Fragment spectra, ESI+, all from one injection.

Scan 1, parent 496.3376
184.0729 999 C5H15NO4P+
104.1085 213
496.3388 154 C24H51NO7P+ precursor
313.2726 84 C19H37O3+
124.9989 81 C2H6O4P+
185.0799 52
131.0003 49
258.1073 46 C8H21NO6P+
105.1098 42
186.0755 35
C24H51NO7P, [M]+: LPC 16:0 or an isomer (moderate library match). Retention time: 9.2 min.

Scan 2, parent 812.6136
184.0737 999
207.9969 413
629.5502 246 C41H73O4+
812.6246 204
628.5427 183
627.5226 176
185.0728 172
570.5360 146
630.5376 139
597.0635 134
[M+H]+ of PC 38:3, C46H86NO8P (rule-based lipid annotation). Only the total of carbons and double bonds is known. Retention time: 12.0 min.

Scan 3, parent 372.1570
176.0817 999
148.0509 426
372.1562 223 C19H23ClN5O+ precursor
148.0870 142
177.0843 100
149.0520 57
237.1163 39 C13H18ClN2+ from *CCCN1CCN(c2cccc(Cl)c2)CC1
351.9705 21
[M+H]+ of Trazodone (C19H22ClN5O); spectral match. O=c1n(CCCN2CCN(c3cccc(Cl)c3)CC2)nc2ccccn12. Retention time: 4.6 min.

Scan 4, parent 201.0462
166.0765 999
165.0697 981 C13H9+
167.0761 165
168.0569 156
176.9803 131
163.0531 125
201.0448 125 C13H10Cl+ precursor
174.0957 99
142.9449 85
97.0651 84
Ion C13H10Cl+, likely [M+H]+ of C13H9Cl; structure open. (p = 0.90). Retention time: 5.9 min.
Structure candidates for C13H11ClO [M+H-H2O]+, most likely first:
  4-Chlorobenzhydrol, OC(c1ccccc1)c1ccc(Cl)cc1 0.11
  (2-chlorophenyl)(phenyl)methanol, OC(c1ccccc1)c1ccccc1Cl 0.04
  something else 0.85

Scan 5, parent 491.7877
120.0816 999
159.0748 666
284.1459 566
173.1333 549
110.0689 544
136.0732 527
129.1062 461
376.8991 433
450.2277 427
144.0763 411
Not annotated. Retention time: 4.7 min.

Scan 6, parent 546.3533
184.0732 999 C5H15NO4P+
125.0004 179 C2H6O4P+
104.1099 170
546.3523 166 C28H53NO7P+ precursor
185.0764 116
528.3393 98 C28H51NO6P+
166.0632 72
98.9836 67 H4O4P+
485.2565 61
544.3279 61
Ion C28H53NO7P+, likely [M+H]+ of C28H52NO7P; structure open. Class: Glycerophospholipids. (p = 0.97). Retention time: 8.7 min.

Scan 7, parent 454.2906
313.2737 999 C19H37O3+
314.2765 270
257.2480 113 C16H33O2+
109.1025 101
283.2737 98
291.9077 90
369.8620 87
234.0209 85
299.9908 85
400.9359 85
The ion is C21H45NO7P+. Class: Glycerophospholipids. (p = 0.91). Retention time: 8.5 min.

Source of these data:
Organism or sample type: Homo sapiens
Instrument: maXis
Study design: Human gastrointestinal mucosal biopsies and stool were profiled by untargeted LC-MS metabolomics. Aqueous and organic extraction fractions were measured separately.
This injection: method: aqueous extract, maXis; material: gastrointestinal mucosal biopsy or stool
Dataset: Human dataset
Repository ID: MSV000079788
